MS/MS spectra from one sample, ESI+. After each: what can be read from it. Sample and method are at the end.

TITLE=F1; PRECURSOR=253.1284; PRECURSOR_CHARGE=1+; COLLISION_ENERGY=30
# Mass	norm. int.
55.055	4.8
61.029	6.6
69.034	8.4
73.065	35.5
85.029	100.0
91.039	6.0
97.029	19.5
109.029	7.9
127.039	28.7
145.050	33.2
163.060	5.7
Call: Fragments: 127.039 C6H7O3+, 85.029 C4H5O2+, 73.065 C4H9O+. C10H21O7+; most likely C10H20O7 as [M+H]+. No structure assigned. (p = 0.99). RT 5.4 min.

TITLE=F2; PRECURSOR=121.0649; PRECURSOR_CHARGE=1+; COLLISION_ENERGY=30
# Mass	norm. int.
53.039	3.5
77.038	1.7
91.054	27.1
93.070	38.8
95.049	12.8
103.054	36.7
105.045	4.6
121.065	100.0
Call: Composition C8H9O+; not identified further. (p = 1.00). RT 5.4 min.

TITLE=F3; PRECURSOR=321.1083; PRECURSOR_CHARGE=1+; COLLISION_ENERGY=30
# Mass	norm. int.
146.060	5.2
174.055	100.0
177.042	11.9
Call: C15H17N2O6+; most likely C15H16N2O6 as [M+H]+. No structure assigned. (p = 1.00). RT 5.5 min.
Ranked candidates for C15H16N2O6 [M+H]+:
COn1cc(C(=O)NC(CCC(=O)O)C(=O)O)c2ccccc21 (in silico), p=0.20
COc1cccc2[nH]cc(C(=O)NC(CCC(=O)O)C(=O)O)c12 (in silico), p=0.03
not listed, p=0.77

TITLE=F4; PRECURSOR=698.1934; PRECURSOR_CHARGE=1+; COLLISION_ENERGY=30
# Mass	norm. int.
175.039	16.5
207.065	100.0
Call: Composition C30H36NO18+; not identified further. (p = 0.98). RT 5.5 min.

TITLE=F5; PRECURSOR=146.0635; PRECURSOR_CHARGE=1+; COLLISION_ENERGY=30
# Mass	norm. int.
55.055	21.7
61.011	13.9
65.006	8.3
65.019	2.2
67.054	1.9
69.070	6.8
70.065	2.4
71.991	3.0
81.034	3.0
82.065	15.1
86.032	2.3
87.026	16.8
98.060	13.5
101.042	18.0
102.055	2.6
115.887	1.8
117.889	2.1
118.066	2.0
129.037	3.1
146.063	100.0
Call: Fragments: 101.042 C5H9S+, 98.060 C5H8NO+, 87.026 C4H7S+, 82.065 C5H8N+, 61.011 C2H5S+, 55.055 C4H7+. Composition C6H12NOS+; not identified further. (p = 1.00). RT 5.5 min.

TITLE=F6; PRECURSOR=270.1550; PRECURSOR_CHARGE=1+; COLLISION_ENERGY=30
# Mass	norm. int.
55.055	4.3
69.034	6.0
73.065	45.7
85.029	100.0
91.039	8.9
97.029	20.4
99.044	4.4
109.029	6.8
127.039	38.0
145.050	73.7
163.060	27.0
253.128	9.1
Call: Fragment formulas: 253.128 C10H21O7+, 145.050 C6H9O4+, 127.039 C6H7O3+, 97.029 C5H5O2+, 85.029 C4H5O2+, 73.065 C4H9O+. C10H24NO7+; most likely C10H20O7 as [M+NH4]+. No structure assigned. (p = 0.99). RT 5.5 min.
Ranked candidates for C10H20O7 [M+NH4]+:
2,3-Butanediol glucoside, CC(O)C(C)OC1OC(CO)C(O)C(O)C1O, p=0.08
2-(3-hydroxybutoxy)-6-(hydroxymethyl)oxane-3,4,5-triol, CC(O)CCOC1OC(CO)C(O)C(O)C1O, p=0.05
not listed, p=0.87

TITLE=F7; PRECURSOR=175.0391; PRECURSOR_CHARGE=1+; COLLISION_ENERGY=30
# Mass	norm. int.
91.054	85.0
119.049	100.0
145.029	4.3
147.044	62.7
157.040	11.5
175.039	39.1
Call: Composition C10H7O3+; not identified further. May be an in-source fragment. (p = 1.00). RT 5.5 min.

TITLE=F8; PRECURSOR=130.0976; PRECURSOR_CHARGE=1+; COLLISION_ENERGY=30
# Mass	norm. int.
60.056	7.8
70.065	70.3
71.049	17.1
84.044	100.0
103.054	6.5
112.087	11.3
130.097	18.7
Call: Fragment formulas: 84.044 C4H6NO+, 70.065 C4H8N+. Composition C5H12N3O+; not identified further. (p = 1.00). RT 5.5 min.
Ranked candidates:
4-guanidinobutanal, N=C(N)NCCCC=O as [M+H]+, p=0.35
1-(diaminomethylidene)pyrrolidin-1-ium-2-ol, NC(N)=[N+]1CCCC1O as [M+H]+, p=0.05
not listed, p=0.60

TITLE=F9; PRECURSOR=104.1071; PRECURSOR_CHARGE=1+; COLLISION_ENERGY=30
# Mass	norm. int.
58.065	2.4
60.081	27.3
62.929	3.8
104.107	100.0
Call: Main product ions: 60.081 C3H10N+, 58.065 C3H8N+. C5H14NO, seen as [M]+; assigned to Choline, C[N+](C)(C)CCO. (p = 0.93). RT 5.5 min.
Ranked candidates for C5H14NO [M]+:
Choline, C[N+](C)(C)CCO, p=0.93
not listed, p=0.07

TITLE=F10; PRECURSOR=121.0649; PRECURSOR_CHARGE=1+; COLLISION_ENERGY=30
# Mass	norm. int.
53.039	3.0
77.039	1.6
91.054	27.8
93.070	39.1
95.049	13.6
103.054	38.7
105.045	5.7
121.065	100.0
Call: Main product ions: 103.054 C8H7+, 95.049 C6H7O+, 93.070 C7H9+, 91.054 C7H7+. Composition C8H9O+; not identified further. (p = 1.00). RT 5.5 min.

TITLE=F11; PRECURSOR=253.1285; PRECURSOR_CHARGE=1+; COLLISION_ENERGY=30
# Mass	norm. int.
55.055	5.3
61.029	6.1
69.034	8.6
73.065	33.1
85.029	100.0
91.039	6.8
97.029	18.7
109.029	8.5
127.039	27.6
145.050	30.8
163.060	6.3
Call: C10H21O7+; most likely C10H20O7 as [M+H]+. No structure assigned. (p = 0.99). RT 5.5 min.

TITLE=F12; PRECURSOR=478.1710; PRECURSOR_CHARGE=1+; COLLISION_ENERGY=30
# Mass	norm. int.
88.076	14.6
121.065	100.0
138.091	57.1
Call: Best ion formula, uncertain: C23H28NO10+. (p = 0.58). RT 5.5 min.

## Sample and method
Species: Arabidopsis thaliana
Mass spectrometer: Thermo Q Exactive HF hybrid Orbitrap
Sample: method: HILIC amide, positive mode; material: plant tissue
Data set: Arabidopsis Nit1 knockout metabolomics
